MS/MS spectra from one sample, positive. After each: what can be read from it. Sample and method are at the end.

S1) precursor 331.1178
55.087 37
70.065 47
74.097 40
91.888 52
99.033 39
103.981 43
107.049 61 C7H7O+
108.863 40
119.081 46
123.044 132 C7H7O2+
144.078 40
149.060 999 C9H9O2+
165.055 119 C9H9O3+
185.046 73
193.869 48
198.049 51
224.284 40
230.987 47
270.170 103
271.116 162
280.073 48
295.097 146 C18H15O4+ (loss of 2 H2O)
313.107 131 C18H17O5+ (loss of H2O)
Call: Ion C18H19O6+, likely [M+H]+ of C18H18O6; structure open. Likely class: Furanoid lignans. Retention 173 s.
Structure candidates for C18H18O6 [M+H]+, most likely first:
3,4-bis[(3,4-dihydroxyphenyl)methyl]oxolan-2-one, O=C1OCC(Cc2ccc(O)c(O)c2)C1Cc1ccc(O)c(O)c1 13%
O=C1OCC(Cc2cc(O)cc(O)c2)C1Cc1cc(O)cc(O)c1 (in silico) 6%
other 81%

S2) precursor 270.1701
70.948 30
79.054 43 C6H7+
81.070 94 C6H9+
82.939 31
84.044 50 C4H6NO+
84.081 51 C5H10N+
84.960 38
86.096 51 C5H12N+
91.889 49
93.070 41 C7H9+
95.086 47 C7H11+
97.065 47 C6H9O+
100.112 36
107.086 53 C8H11+
109.065 54 C7H9O+
110.060 59 C6H8NO+
123.117 82 C9H15+
127.157 38
138.092 53 C8H12NO+
158.118 86 C8H16NO2+
163.004 49
175.112 45 C12H15O+ (loss of C2H9NO3)
208.133 41 C12H18NO2+ (loss of C2H6O2)
234.148 62
240.170 53
252.159 993 C14H22NO3+ (loss of H2O)
253.163 176
254.186 54
270.170 999 C14H24NO4+ (precursor)
Call: The ion is C14H24NO4+. Retention 175 s.

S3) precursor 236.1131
54.027 19
55.055 21
57.034 36
81.070 55 C6H9+
83.049 22
86.097 78
90.977 36
91.054 70 C7H7+
95.086 63 C7H11+
100.076 999
101.060 458 C5H9O2+
102.063 60
107.049 37
107.086 33
109.065 32
113.060 32
118.086 36
123.948 27
126.128 82
130.065 34
159.065 285 C7H11O4+ (loss of C2H7NO2)
172.978 65
177.055 31
179.107 54
205.209 29
213.923 65
219.138 39
Call: The ion is C9H18NO6+. Retention 177 s.

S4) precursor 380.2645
57.034 49 C3H5O+
67.055 44 C5H7+
71.049 37
81.070 80 C6H9+
93.070 40
95.049 44 C6H7O+
95.086 47 C7H11+
97.065 46 C6H9O+
99.081 37
107.086 33
109.065 93 C7H9O+
121.065 49 C8H9O+
123.081 112 C8H11O+
125.096 36
127.076 124 C7H11O2+
131.086 36
141.092 30
149.096 144 C10H13O+
153.091 31
161.096 29
164.071 44 C9H10NO2+
165.128 30
177.128 36
189.113 39
195.139 48 C12H19O2+
217.159 48 C15H21O+
221.154 40
223.133 56
237.149 41
241.143 65
273.185 122
274.189 30
291.195 999 C18H27O3+ (loss of H11NO4)
292.199 236
309.206 70 C18H29O4+ (loss of H9NO3)
345.227 50 C18H33O6+ (loss of H2O + NH3)
Call: Ion C18H38NO7+, likely [M+NH4]+ of C18H34O7; structure open. Retention 187 s.

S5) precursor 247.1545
67.055 54 C5H7+
69.070 32
81.070 174 C6H9+
83.049 20
83.086 26
91.054 92 C7H7+
91.889 25
93.070 52 C7H9+
95.049 22
97.065 55 C6H9O+
105.070 100 C8H9+
107.086 60 C8H11+
109.065 57 C7H9O+
113.060 29
119.086 118 C9H11+
121.101 97 C9H13+
123.081 29
123.117 133 C9H15+
124.087 313
124.120 21
125.091 20
133.102 28
147.117 883 C11H15+
148.120 115
149.096 24
157.101 122 C12H13+ (loss of H10O5)
165.128 313 C11H17O+ (loss of CH6O4)
166.131 51
175.112 236 C12H15O+ (loss of H8O4)
176.115 28
193.123 138 C12H17O2+ (loss of 3 H2O)
194.126 27
211.133 183 C12H19O3+ (loss of 2 H2O)
212.136 29
229.144 999 C12H21O4+ (loss of H2O)
230.147 144
Call: Ion C12H23O5+, likely [M+H]+ of C12H22O5; structure open. Retention 187 s.
Structure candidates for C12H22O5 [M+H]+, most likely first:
3-hydroxydodecanedioic acid, O=C(O)CCCCCCCCC(O)CC(=O)O 30%
6-hydroxydodecanedioic acid, O=C(O)CCCCCC(O)CCCCC(=O)O 8%
5-hydroxydodecanedioic acid, O=C(O)CCCCCCC(O)CCCC(=O)O 5%
other 57%

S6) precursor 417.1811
91.888 15
107.049 960 C7H7O+
108.053 68
121.101 10
130.066 498 C9H8N+
131.069 56
144.081 19
146.060 68 C9H8NO+
147.064 11
188.071 715 C11H10NO2+
189.074 97
200.071 26
205.098 50 C11H13N2O2+
234.091 89 C16H12NO+
235.095 13
236.107 56 C16H14NO+
248.107 27
252.102 11
294.113 999 C18H16NO3+
294.136 85
295.116 183
296.119 22
311.139 119 C18H19N2O3+
312.144 21
400.154 129 C25H22NO4+ (loss of NH3)
401.158 24
Call: Ion C25H25N2O4+, likely [M+H]+ of C25H24N2O4; structure open. Retention 193 s.

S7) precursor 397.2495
59.050 53 C3H7O+
69.070 37
72.081 20
81.070 22
84.081 197 C5H10N+
86.097 999 C5H12N+
87.100 51
91.888 30
93.070 22
95.086 27
97.065 18
101.060 21
107.049 108 C7H7O+
121.065 213 C8H9O+
122.068 27
125.120 22
129.055 23
147.081 89 C10H11O+
148.076 62 C9H10NO+
149.060 89 C9H9O2+
155.071 22
164.071 24
164.107 199 C10H14NO+
165.111 41
166.086 34
182.081 32
210.113 23
216.139 87 C14H18NO+
232.170 209 C15H22NO+
233.174 30
249.196 67 C15H25N2O+
312.160 66 C19H22NO3+ (loss of C5H11N)
379.239 51 C24H31N2O2+ (loss of H2O)
380.222 110 C24H30NO3+ (loss of NH3)
381.225 23
397.249 668 C24H33N2O3+ (precursor)
Call: Ion C24H33N2O3+, likely [M+H]+ of C24H32N2O3; structure open. Retention 204 s.

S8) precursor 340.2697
57.034 110 C3H5O+
59.050 999 C3H7O+
60.053 34
60.079 22
67.055 31
69.070 33
73.065 58 C4H9O+
81.070 29
83.086 42 C6H11+
90.977 112
95.086 29
100.036 25
107.050 37
117.091 294 C6H13O2+
121.101 57 C9H13+
131.107 36
168.102 53 C9H14NO2+
175.133 75 C9H19O3+
196.841 42
198.013 27
257.838 34
322.878 29
323.243 56 C16H35O6+ (loss of NH3)
Call: Ion C16H38NO6+, likely [M+NH4]+ of C16H34O6; structure open. Retention 212 s.
Structure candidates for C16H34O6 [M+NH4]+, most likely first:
COCC(C)OCC(C)OCC(C)OCC(C)OCC(C)O 10%
COC(C)COC(C)COC(C)COC(C)COC(C)CO 10%
other 80%

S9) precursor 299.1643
57.070 40
79.054 29 C6H7+
81.070 35
85.065 29
89.060 74
91.889 68
95.049 28
95.086 40
99.044 27
105.070 57 C8H9+
107.049 602 C7H7O+
107.086 97
108.053 56
109.101 43
112.112 33
121.065 35 C8H9O+
123.081 31 C8H11O+
128.144 28
133.065 999 C9H9O+
134.069 82
135.081 33 C9H11O+
139.076 78
145.065 117 C10H9O+
147.081 415 C10H11O+
161.096 109 C11H13O+
173.096 244 C12H13O+
173.133 31
187.112 209 C13H15O+
188.116 36
201.128 84
219.138 110
229.123 29
247.133 43
265.144 41
281.154 89 C19H21O2+ (loss of H2O)
282.158 34
Call: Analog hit: Enterodiol | OCC(Cc1cccc(O)c1)C(CO)Cc1cccc(O)c1 | [M+H-H2O]+ | delta +14.0157 | +CH2. That gives C19H23O3+. Treat the relationship as a lead only. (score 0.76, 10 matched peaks). Retention 214 s.

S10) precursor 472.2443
55.055 78 C4H7+
59.905 21
83.086 137 C6H11+
95.085 35 C7H11+
107.086 23
126.092 191 C7H12NO+
126.128 22
135.081 24
139.985 23
147.117 20
148.076 24
162.092 32 C10H12NO+
166.086 48 C9H12NO2+
180.102 224 C10H14NO2+
232.096 26
241.134 46 C15H17N2O+
268.133 24
269.128 181 C16H17N2O2+
273.186 23
284.128 24
287.139 645 C16H19N2O3+
288.143 109
302.139 50 C17H20NO4+
304.154 26 C17H22NO4+
312.124 25
329.150 215 C18H21N2O4+
330.134 86 C18H20NO5+
330.153 48
331.137 27
345.144 35 C18H21N2O5+
346.151 118
347.160 591 C18H23N2O5+
348.164 87
382.283 24
412.223 90 C23H30N3O4+ (loss of C2H4O2)
472.244 999 C25H34N3O6+ (precursor)
Call: Ion C25H34N3O6+, likely [M+H]+ of C25H33N3O6; structure open. Retention 216 s.

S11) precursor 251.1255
56.923 35
59.050 100 C3H7O+
63.095 30
81.070 82 C6H9+
91.889 45
94.972 40
95.086 49 C7H11+
107.086 49 C8H11+
109.954 37
129.011 43
135.081 112 C9H11O+
137.060 779 C8H9O2+
157.102 38 C12H13+ (loss of H7NaO4)
217.122 52
218.764 42
235.133 47
251.125 999 C12H20NaO4+ (precursor)
Call: The ion is C12H20NaO4+. Retention 220 s.

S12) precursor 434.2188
72.081 64 C4H10N+
84.081 109 C5H10N+
95.086 10
98.060 16
118.086 19
140.050 10
153.070 35
154.123 115 C9H16NO+
178.078 225 C14H10+•
179.086 472 C14H11+
180.081 139 C13H10N+
180.089 86
181.085 21
181.101 25
190.065 126 C14H8N+
192.069 18
192.081 38
200.129 129 C10H18NO3+
201.132 17
205.077 12
206.084 87
207.092 999 C14H11N2+
208.096 160
235.098 245 C14H11N4+
236.101 35
289.134 41 C19H17N2O+
306.172 38
406.213 17
434.220 46 C24H28N5O3+ (precursor)
Call: The ion is C24H28N5O3+. Likely class: Carboxylic acids and derivatives. Retention 223 s.
Structure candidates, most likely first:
Valeryl-4-hydroxyvalsartan, CC(O)CCC(=O)N(Cc1ccc(-c2ccccc2-c2nn[nH]n2)cc1)C(C(=O)O)C(C)C as [M+H-H2O]+ 30%
C=CCCC(=O)N(Cc1ccc(-c2ccccc2-c2nn[nH]n2)cc1)C(C(=O)O)C(C)C as [M+H]+ 14%
other 56%

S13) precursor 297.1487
105.070 36
107.049 83 C7H7O+
119.086 14
121.065 165 C8H9O+
122.068 14
133.065 786 C9H9O+
134.068 70
147.081 999 C10H11O+
148.084 107
149.060 111 C9H9O2+
150.063 12
151.076 55 C9H11O2+
159.081 64 C11H11O+
171.081 16
177.091 22
185.097 22
222.049 12
279.138 20
Call: The ion is C19H21O3+. Retention 223 s.

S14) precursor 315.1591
86.097 16
93.070 16
105.070 45 C8H9+
107.049 174 C7H7O+
108.052 10
121.065 583 C8H9O+
122.068 62
133.065 999 C9H9O+
134.068 94
147.081 865 C10H11O+
148.084 101
149.060 518 C9H9O2+
150.063 53
151.076 43 C9H11O2+
159.081 95 C11H11O+
165.091 14
171.081 19
177.091 35
185.097 22
192.102 10
279.138 40
Call: Ion C19H23O4+, likely [M+H]+ of C19H22O4; structure open. Likely class: Diarylheptanoids. Retention 223 s.

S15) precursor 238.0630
81.070 40
89.060 71
91.888 41
93.070 43 C7H9+
101.060 144 C5H9O2+
105.034 231 C7H5O+
109.065 37
109.101 51
119.086 51 C9H11+
121.101 223 C9H13+
123.081 953 C8H11O+
137.016 41 C8H6Cl+
137.097 94 C9H13O+
142.066 142 C10H8N+ (loss of C2H5ClO2)
143.073 96
146.060 63 C9H8NO+ (loss of C3H5ClO)
147.068 88
155.026 44 C8H8ClO+ (loss of C4H5NO)
159.117 46
163.031 42 C10H8Cl+ (loss of C2H5NO2)
163.075 268 C10H11O2+ (loss of C2H2ClN)
163.112 102
165.010 237 C9H6ClO+ (loss of C3H7NO)
167.007 79
170.060 831 C11H8NO+ (loss of CH5ClO)
171.064 78
178.042 169 C10H9ClN+ (loss of C2H4O2)
179.107 104
181.123 79
185.133 38
202.086 115 C12H12NO2+ (loss of HCl)
203.144 56
206.037 999 C11H9ClNO+ (loss of CH4O)
207.040 118
208.034 169
238.063 457 C12H13ClNO2+ (precursor)
Call: Ion C12H13ClNO2+, likely [M+H]+ of C12H12ClNO2; structure open. Retention 224 s.

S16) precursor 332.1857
97.065 13
105.070 25
107.049 123 C7H7O+
121.065 444 C8H9O+
122.068 39
133.065 907 C9H9O+
134.068 89
147.081 999 C10H11O+
148.084 113
149.060 552 C9H9O2+
149.096 12
150.063 51
151.076 41 C9H11O2+
159.081 88 C11H11O+
165.091 19
171.081 18
177.091 48 C11H13O2+
185.096 25
273.124 11
279.138 95 C19H19O2+ (loss of 2 H2O + NH3)
280.141 20
297.149 96 C19H21O3+ (loss of H2O + NH3)
298.152 17
Call: Ion C19H26NO4+, likely [M+NH4]+ of C19H22O4; structure open. Likely class: Diarylheptanoids. Retention 224 s.

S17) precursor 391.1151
57.070 69 C4H9+
71.086 99 C5H11+
149.023 709 C8H5O3+
150.027 54
167.034 64 C8H7O4+
391.115 999 C21H20NaO6+ (precursor)
Call: Ion C21H20NaO6+, likely [M+Na]+ of C21H20O6; structure open. Retention 234 s.
Structure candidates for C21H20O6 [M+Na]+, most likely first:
curcumin, COc1cc(C=CC(=O)CC(=O)C=Cc2ccc(O)c(OC)c2)ccc1O 18%
other 82%

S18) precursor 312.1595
91.054 11
93.070 24
95.086 12
107.049 342 C7H7O+
108.053 31
121.065 999 C8H9O+
122.068 77
133.065 12
147.081 308 C10H11O+
148.076 368 C9H10NO+
149.060 382 C9H9O2+
150.063 36
164.107 727 C10H14NO+
165.111 94
295.133 12
312.160 365 C19H22NO3+ (precursor)
Call: The ion is C19H22NO3+. Retention 236 s.

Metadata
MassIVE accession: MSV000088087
